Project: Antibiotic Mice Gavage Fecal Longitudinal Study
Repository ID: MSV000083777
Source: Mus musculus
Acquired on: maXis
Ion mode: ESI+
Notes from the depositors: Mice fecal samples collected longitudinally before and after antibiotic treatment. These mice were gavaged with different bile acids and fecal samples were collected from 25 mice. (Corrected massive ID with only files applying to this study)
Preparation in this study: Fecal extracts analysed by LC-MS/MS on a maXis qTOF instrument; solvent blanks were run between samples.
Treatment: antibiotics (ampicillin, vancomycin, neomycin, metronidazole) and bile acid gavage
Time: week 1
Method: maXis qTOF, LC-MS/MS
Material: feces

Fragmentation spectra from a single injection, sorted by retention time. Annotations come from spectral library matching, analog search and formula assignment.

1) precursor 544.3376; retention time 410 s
86.0986|0.051
104.1077|0.525 "C5H14NO+"
105.1126|0.049
146.9811|0.343 "C2H5NaO4P+"
184.0715|0.030
237.2221|0.032
339.2898|0.292 "C21H39O3+"
340.2944|0.057
485.2630|1.000 "C23H43NaO7P+ (loss of C3H9N)"
486.2682|0.333
487.2701|0.037
544.3434|0.130 "C26H52NNaO7P+ (precursor)"
C26H52NNaO7P+; most likely C26H52NO7P as [M+Na]+. No structure assigned. Likely class: Glycerophospholipids.

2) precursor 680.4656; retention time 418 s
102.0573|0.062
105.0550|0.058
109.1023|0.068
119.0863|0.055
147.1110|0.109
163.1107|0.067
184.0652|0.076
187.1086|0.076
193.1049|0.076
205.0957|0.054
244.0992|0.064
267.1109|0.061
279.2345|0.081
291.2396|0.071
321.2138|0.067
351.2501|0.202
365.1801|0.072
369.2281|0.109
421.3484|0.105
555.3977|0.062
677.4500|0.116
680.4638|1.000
Unassigned.

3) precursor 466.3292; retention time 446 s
84.0811|0.038
155.0117|0.059
294.3155|1.000 "C20H40N+ (loss of C3H9O6P)"
295.3192|0.282
312.3305|0.203
313.3342|0.040
[M+H]+ of LPE O-18:1, C23H48NO6P; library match, given at the level the spectrum supports. The chain is known only by its carbons and double bonds. Compound class: ether lysophosphatidylethanolamine.

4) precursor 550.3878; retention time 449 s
104.1073|0.328 "C5H14NO+"
184.0730|1.000 "C5H15NO4P+"
185.0761|0.063
532.3784|0.064
550.3898|0.351 "C28H57NO7P+ (precursor)"
Level 3: LPC 20:1 | C28H56NO7P | [M+H]+.

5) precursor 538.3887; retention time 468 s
86.0979|0.109
99.0401|0.037
104.1075|0.147 "C5H14NO+"
125.0018|0.037
184.0351|0.115
184.0731|1.000 "C5H15NO4P+"
185.0731|0.138
185.1144|0.055
188.1270|0.047 "C9H18NO3+"
207.2049|0.047
235.0923|0.044
258.1090|0.074 "C8H21NO6P+"
264.2642|0.040
273.0561|0.043
293.2050|0.039
327.2621|0.037
347.2949|0.071
536.5668|0.055
Level 3: LPC 19:0 | C27H56NO7P | [M+H]+. The spectrum gives chain length, not branching or attachment site.

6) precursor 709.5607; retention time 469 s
95.0865|0.081
109.1031|0.121
111.1175|0.059 "C8H15+"
121.1053|0.066
123.1173|0.093 "C9H15+"
133.0990|0.059
135.1154|0.057
149.1339|0.131
151.1483|0.068 "C11H19+"
155.1408|0.042
161.1317|0.108 "C12H17+"
163.1472|0.081 "C12H19+"
165.1637|0.061 "C12H21+"
175.1474|0.110 "C13H19+"
179.1774|0.048
189.1656|0.054
245.2258|0.691 "C18H29+"
246.2316|0.098
263.2364|1.000 "C18H31O+"
264.2386|0.182
337.2726|0.405 "C21H37O3+"
338.2776|0.078
Ion formula C42H77O8+; adduct and structure open.

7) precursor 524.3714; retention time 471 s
81.0631|0.058
86.0930|0.086
104.1069|0.197 "C5H14NO+"
105.1164|0.054
119.0874|0.067
166.0528|0.053
184.0444|0.121
184.0733|1.000 "C5H15NO4P+"
185.0789|0.098
230.1474|0.066
264.2378|0.057
273.1826|0.057
280.1956|0.050
327.1414|0.054
340.2842|0.050 "C20H38NO3+ (loss of C6H17O4P)"
477.4038|0.054
522.5880|0.263
[M+H]+ of LPC 18:0, C26H54NO7P (rule-based lipid annotation).

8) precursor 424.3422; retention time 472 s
81.0722|0.084
85.0289|1.000 "C4H5O2+"
91.0542|0.067 "C7H7+"
95.0846|0.091 "C7H11+"
96.0900|0.062
119.0870|0.069
120.0811|0.311 "C8H10N+"
121.0971|0.075
123.1143|0.103
137.0886|0.073
137.1296|0.062
144.1015|0.244 "C7H14NO2+"
165.1677|0.074
166.0832|0.131
175.1262|0.059
179.1402|0.077
241.1431|0.060 "C13H21O4+ (loss of C12H25N)"
253.1332|0.073
256.0948|0.065
365.2578|0.122
378.3241|0.073
424.3406|0.512 "C25H46NO4+ (precursor)"
Ion formula C25H46NO4+; adduct and structure open. Likely class: Fatty Acyls.
